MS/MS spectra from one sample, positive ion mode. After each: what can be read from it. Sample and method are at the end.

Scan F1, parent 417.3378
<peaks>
> 137.0599:100 "C8H9O2+"
> 177.0912:13 "C11H13O2+"
> 138.0630:12
> 165.0904:11 "C10H13O2+"
> 191.1077:10 "C12H15O2+"
> 151.0758:6 "C9H11O2+"
> 205.1235:5 "C13H17O2+"
</peaks>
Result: Ion formula C27H45O3+; adduct and structure open. Retention time: 559 s.

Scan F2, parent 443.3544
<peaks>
> 165.0912:100 "C10H13O2+"
> 179.0708:16 "C10H11O3+"
> 166.0962:11
> 137.0972:6 "C9H13O+"
> 149.0969:4 "C10H13O+"
> 123.1173:4 "C9H15+"
</peaks>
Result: Ion formula C29H47O3+; adduct and structure open. Class: Prenol lipids. Retention time: 570 s.
Ranked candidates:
13'-carboxy-alpha-tocopherol, Cc1c(C)c2c(c(C)c1O)CCC(C)(CCCC(C)CCCC(C)CCCC(C)C(=O)O)O2 as [M+H-H2O]+ 9%
CC(C)=CCCC(C)=CCCC(C)=CCCC(C)(O)CCc1c(C)c(C)c(O)c(O)c1C as [M+H]+ 6%
CC(C)=CCCC(C)=CCCC(C)=CCCC(C)(O)CCc1c(C)c(O)c(C)c(C)c1O as [M+H]+ 6%
CC(C)=CCCC(C)=CCCC(C)=CCCC(C)(O)CCc1c(C)c(C)c(C)c(O)c1O as [M+H]+ 5%
other 74%

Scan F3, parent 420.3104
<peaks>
> 136.0752:100 "C8H10NO+"
> 165.0555:81 "C9H9O3+"
> 147.0451:18 "C9H7O2+"
> 182.0821:15 "C9H12NO3+"
> 119.0508:12
> 166.0605:12
> 123.0426:10
> 137.0784:8
> 91.0533:5
> 149.0953:5
> 123.1178:5 "C9H15+"
> 137.0613:4
> 135.1191:4
> 145.0921:4
</peaks>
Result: [M+H]+ of C25H41NO4: Tyr-C16:0, CCCCCCCCCCCCCCCC(=O)NC(Cc1ccc(O)cc1)C(=O)O, or an isomer much like it. Retention time: 572 s.
Ranked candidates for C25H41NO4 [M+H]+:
Tyr-C16:0, CCCCCCCCCCCCCCCC(=O)NC(Cc1ccc(O)cc1)C(=O)O 44%
ethyl 3-(4-hydroxyphenyl)-2-(tetradecanoylamino)propanoate, CCCCCCCCCCCCCC(=O)NC(Cc1ccc(O)cc1)C(=O)OCC 5%
other 51%

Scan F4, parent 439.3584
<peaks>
> 203.1786:100 "C15H23+"
> 189.1641:60 "C14H21+"
> 191.1782:31
> 201.1646:24 "C15H21+"
> 121.1007:21 "C9H13+"
> 147.1167:19 "C11H15+"
> 217.1949:18 "C16H25+"
> 109.1014:16 "C8H13+"
> 135.1144:16
> 163.1497:15
> 175.1483:15 "C13H19+"
> 149.1319:15 "C11H17+"
> 161.1343:14
> 95.0868:14
> 133.0995:12
> 204.1842:10
> 153.0945:10
> 190.1663:10
> 165.0905:9 "C10H13O2+"
> 205.1929:9
> 249.1785:9
> 119.0865:9 "C9H11+"
</peaks>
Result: Ion formula C30H47O2+; adduct and structure open. Retention time: 593 s.

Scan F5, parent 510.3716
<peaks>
> 369.3518:100 "C27H45+"
> 147.1170:87 "C11H15+"
> 142.0275:72 "C2H9NO4P+"
> 161.1336:48 "C12H17+"
> 109.1024:40
> 215.1796:36 "C16H23+"
> 149.1339:33
> 175.1476:33 "C13H19+"
> 135.1179:31 "C10H15+"
> 370.3528:26
> 107.0870:21
> 121.1009:21 "C9H13+"
> 189.1651:20 "C14H21+"
> 201.1637:19 "C15H21+"
> 95.0873:18
> 203.1772:18
> 111.1171:18 "C8H15+"
> 243.2113:17 "C18H27+"
> 229.1938:17
> 217.1961:16 "C16H25+"
> 257.2245:14
> 119.0845:13
</peaks>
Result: Level 3: C29H52NO4P | [M+H]+ | CC(C)CCCC(C)C1CCC2C3CC=C4CC(OP(=O)(O)OCCN)CCC4(C)C3CCC12C or isomer. Retention time: 593 s.

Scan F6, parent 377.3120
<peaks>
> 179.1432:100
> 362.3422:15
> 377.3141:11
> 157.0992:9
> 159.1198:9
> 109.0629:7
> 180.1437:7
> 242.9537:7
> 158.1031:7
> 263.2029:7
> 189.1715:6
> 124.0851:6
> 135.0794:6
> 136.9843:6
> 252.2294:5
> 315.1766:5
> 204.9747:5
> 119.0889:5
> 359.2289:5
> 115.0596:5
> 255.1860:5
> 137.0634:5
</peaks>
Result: No annotation. Retention time: 608 s.

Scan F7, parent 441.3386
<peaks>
> 203.1803:100 "C15H23+"
> 189.1644:91 "C14H21+"
> 165.0901:46
> 201.1637:41 "C15H21+"
> 191.1801:40 "C14H23+"
> 151.0779:33
> 161.1324:32 "C12H17+"
> 149.1307:31
> 133.1017:28 "C10H13+"
> 147.1183:27
> 191.1065:26 "C12H15O2+"
> 135.1167:25 "C10H15+"
> 119.0870:25
> 311.1906:24
> 95.0875:21
> 187.1469:21
> 109.1004:20 "C8H13+"
> 121.0990:19
> 175.1478:18 "C13H19+"
> 173.1319:16 "C13H17+"
> 163.1484:16 "C12H19+"
> 177.1673:16
</peaks>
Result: Ion formula C29H45O3+; adduct and structure open. Retention time: 616 s.

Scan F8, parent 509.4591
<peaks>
> 237.2215:100 "C16H29O+"
> 219.2104:86 "C16H27+"
> 135.1161:46 "C10H15+"
> 121.1024:34 "C9H13+"
> 149.1322:31 "C11H17+"
> 163.1479:20 "C12H19+"
> 142.0257:17
> 139.1089:17
> 177.1658:16
> 109.1006:15 "C8H13+"
> 238.2228:15
> 95.0862:14 "C7H11+"
> 153.1286:13 "C10H17O+"
> 167.1434:12 "C11H19O+"
> 97.1016:12 "C7H13+"
> 220.2147:12
> 181.1596:11 "C12H21O+"
> 473.4309:11
> 137.1315:10
> 107.0837:9
> 123.1167:9 "C9H15+"
> 111.1188:8
</peaks>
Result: Ion formula C32H61O4+; adduct and structure open. Class: Fatty Acyls. Retention time: 617 s.

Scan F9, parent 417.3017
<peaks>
> 165.0912:100 "C10H13O2+"
> 205.1223:13 "C13H17O2+"
> 166.0951:10
> 164.0834:9
> 177.0924:9
> 191.1066:8 "C12H15O2+"
> 137.0963:7 "C9H13O+"
> 149.0966:7 "C10H13O+"
> 203.1063:7 "C13H15O2+"
</peaks>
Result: Ion formula C26H41O4+; adduct and structure open. Class: Prenol lipids. Retention time: 618 s.

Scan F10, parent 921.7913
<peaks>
> 425.3787:100 "C30H49O+"
> 217.1964:49 "C16H25+"
> 203.1792:35 "C15H23+"
> 426.3803:33
> 207.1743:32 "C14H23O+"
> 443.3885:32 "C30H51O2+"
> 407.3653:29
> 147.1163:16 "C11H15+"
> 444.3924:16
> 271.2435:13 "C20H31+"
> 109.1010:11 "C8H13+"
> 123.1167:11 "C9H15+"
> 408.3683:10
> 191.1807:9 "C14H23+"
> 204.1834:8
> 163.1475:8 "C12H19+"
> 189.1640:8 "C14H21+"
> 218.2003:7
> 149.1323:7 "C11H17+"
> 427.3832:7
> 285.2600:6
> 460.2964:5
</peaks>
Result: Ion formula C60H105O6+; adduct and structure open. Retention time: 625 s.

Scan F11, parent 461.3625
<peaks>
> 165.0913:100 "C10H13O2+"
> 205.1218:17 "C13H17O2+"
> 164.0837:12 "C10H12O2+•"
> 444.3614:10 "C29H48O3+•"
> 166.0944:10
> 149.0962:8 "C10H13O+"
> 177.0931:8
> 191.1070:8 "C12H15O2+"
> 163.1120:6 "C11H15O+"
> 137.0958:4 "C9H13O+"
</peaks>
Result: Ion C29H49O4+, likely [M+H]+ of C29H48O4; structure open. Class: Prenol lipids. Retention time: 644 s.
Ranked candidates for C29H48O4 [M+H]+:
13'-carboxy-alpha-tocopherol, Cc1c(C)c2c(c(C)c1O)CCC(C)(CCCC(C)CCCC(C)CCCC(C)C(=O)O)O2 30%
other 70%

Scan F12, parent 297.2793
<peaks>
> 135.1166:100 "C10H15+"
> 107.0856:82 "C8H11+"
> 121.1009:81 "C9H13+"
> 95.0861:59 "C7H11+"
> 93.0705:52 "C7H9+"
> 109.1017:47 "C8H13+"
> 97.0654:37 "C6H9O+"
> 149.1336:37 "C11H17+"
> 97.1020:32 "C7H13+"
> 163.1464:26
> 265.2523:26 "C18H33O+"
> 111.0810:22 "C7H11O+"
> 247.2434:21 "C18H31+"
> 91.0540:17 "C7H7+"
> 125.0943:16
> 111.1173:16 "C8H15+"
> 136.1216:13
> 123.1147:12
> 191.1783:12
> 139.1119:11 "C9H15O+"
> 205.1936:10
> 153.1258:10
</peaks>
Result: Ion formula C19H37O2+; adduct and structure open. Class: Fatty Acyls. Retention time: 658 s.

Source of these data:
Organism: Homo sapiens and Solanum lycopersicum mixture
Acquired on: maXis
Preparation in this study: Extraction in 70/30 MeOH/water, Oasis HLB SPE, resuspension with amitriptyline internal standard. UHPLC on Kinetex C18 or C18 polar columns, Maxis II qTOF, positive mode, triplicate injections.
Extract: 70/30 methanol/water, SPE Oasis HLB
Serum percent: 0
Material: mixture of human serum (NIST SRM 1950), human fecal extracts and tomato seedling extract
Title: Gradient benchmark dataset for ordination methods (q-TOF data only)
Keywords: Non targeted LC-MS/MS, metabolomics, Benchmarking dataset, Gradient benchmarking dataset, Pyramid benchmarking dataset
